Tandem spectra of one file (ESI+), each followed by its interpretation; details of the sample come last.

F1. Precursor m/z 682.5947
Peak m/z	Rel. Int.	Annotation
95.0853	187	C7H11+
97.1009	107	C7H13+
99.0801	186	C6H11O+
109.1008	155	C8H13+
111.1164	58	C8H15+
121.1007	119	C9H13+
123.1163	122	C9H15+
135.1162	116	C10H15+
137.1318	66	C10H17+
219.2099	56	C16H27+
237.2201	151	C16H29O+
239.2357	75	C16H31O+
265.2517	83	C18H33O+
383.3141	378	C23H43O4+
409.3297	1000	C25H45O4+
411.3449	703	C25H47O4+
437.3607	345	C27H49O4+
549.4850	910	C35H65O4+
-> Lipid: TG 38:1 (C41H76O6, [M+NH4]+). Only the total of carbons and double bonds is known. RT = 63.0 min

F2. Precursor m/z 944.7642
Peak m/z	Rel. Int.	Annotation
91.0540	756	C7H7+
93.0697	386	C7H9+
95.0852	531	C7H11+
105.0695	448	C8H9+
107.0852	279	C8H11+
109.1009	353	C8H13+
117.0695	389	C9H9+
119.0852	646	C9H11+
121.1008	323	C9H13+
131.0851	565	C10H11+
133.1006	527	C10H13+
145.1006	347	C11H13+
147.1161	301	C11H15+
159.1159	274	C12H15+
203.1787	626	C15H23+
313.2728	1000	C19H37O3+
599.5020	493	C39H67O4+
623.5010	737	C41H67O4+
-> Likely formula C61H98O6 ([M+NH4]+, ion C61H102NO6+). Confidence 1.00. RT = 68.2 min

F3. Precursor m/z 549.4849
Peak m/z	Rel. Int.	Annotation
93.0697	128	C7H9+
95.0854	881	C7H11+
97.1010	402	C7H13+
107.0853	121	C8H11+
109.1010	572	C8H13+
111.1166	184	C8H15+
121.1009	409	C9H13+
123.1165	341	C9H15+
135.1165	403	C10H15+
137.1321	199	C10H17+
149.1320	169	C11H17+
163.1476	70	C12H19+
211.2049	79	C14H27O+
219.2098	106	C16H27+
237.2203	195	C16H29O+
239.2361	112	C16H31O+
265.2519	80	C18H33O+
549.4856	1000	C35H65O4+ precursor
-> The ion is C35H65O4+. Confidence 0.99. RT = 68.8 min

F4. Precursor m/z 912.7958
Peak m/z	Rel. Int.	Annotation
91.0540	669	C7H7+
93.0696	390	C7H9+
95.0852	1000	C7H11+
97.1008	374	C7H13+
105.0695	587	C8H9+
107.0851	307	C8H11+
109.1008	577	C8H13+
117.0694	321	C9H9+
119.0850	655	C9H11+
121.1007	521	C9H13+
123.1162	297	C9H15+
131.0850	375	C10H11+
133.1006	633	C10H13+
135.1162	463	C10H15+
147.1162	291	C11H15+
171.1158	272	C13H15+
203.1784	605	C15H23+
591.5319	408	C38H71O4+
-> Likely formula C58H102O6 ([M+NH4]+, ion C58H106NO6+). Confidence 0.95. RT = 70.2 min

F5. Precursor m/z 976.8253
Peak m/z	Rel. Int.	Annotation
91.0540	767	C7H7+
93.0696	521	C7H9+
95.0852	1000	C7H11+
105.0695	594	C8H9+
107.0851	440	C8H11+
109.1008	560	C8H13+
117.0693	342	C9H9+
119.0850	714	C9H11+
121.1006	635	C9H13+
131.0849	634	C10H11+
133.1005	639	C10H13+
135.1162	412	C10H15+
145.1004	423	C11H13+
203.1784	767	C15H23+
341.3034	465	C21H41O3+
627.5325	338	C41H71O4+
631.5631	649	C41H75O4+
655.5620	871	C43H75O4+
-> triacylglycerol; TG 60:8; C63H106O6; [M+NH4]+. RT = 70.2 min

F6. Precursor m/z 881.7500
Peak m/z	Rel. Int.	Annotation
95.0852	18	C7H11+
97.1008	8	C7H13+
109.1007	11	C8H13+
121.1008	7	C9H13+
135.1160	10	C10H15+
149.1324	7	C11H17+
239.2357	7	C16H31O+
265.2515	16	C18H33O+
575.5000	32
577.5155	128
579.5303	19
597.4811	40	C37H66NaO4+
599.4979	136	C37H68NaO4+
601.5152	16
603.5314	99
605.5466	10
625.5131	113	C39H70NaO4+
881.7517	1000	C55H102NaO6+ precursor
-> Likely formula C55H102O6 ([M+Na]+, ion C55H102NaO6+). Confidence 0.94. RT = 70.8 min

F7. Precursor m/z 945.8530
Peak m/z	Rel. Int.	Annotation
602.5754	91
603.5519	222	C36H75O6+
604.6581	427
617.6071	272
618.6587	294
630.6622	99
631.6832	195	C43H87N2+
632.6088	349
645.7321	432
646.6254	1000
647.3818	94
648.5813	125
658.5605	64
659.6042	86	C42H79N2O3+
672.7114	50
911.1725	49
928.1082	241
928.9601	825
-> The ion is C59H113N2O6+. Another ion of the same compound would help confirm this. Confidence 0.96. RT = 71.7 min

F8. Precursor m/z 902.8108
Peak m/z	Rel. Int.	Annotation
601.5529	119	C40H73O3+
603.5947	1000
604.5587	49
605.5691	74
884.9343	51
885.8458	230
-> The ion is C57H108NO6+. Confidence 0.98. RT = 75.6 min

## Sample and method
Organism or sample type: Mus musculus
MS platform: LTQ Orbitrap Velos
Study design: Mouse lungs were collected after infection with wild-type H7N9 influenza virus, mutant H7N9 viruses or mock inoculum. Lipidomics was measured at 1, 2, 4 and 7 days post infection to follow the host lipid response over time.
Time: 7 days
Method: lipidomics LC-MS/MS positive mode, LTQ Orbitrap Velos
Material: lung
Dataset: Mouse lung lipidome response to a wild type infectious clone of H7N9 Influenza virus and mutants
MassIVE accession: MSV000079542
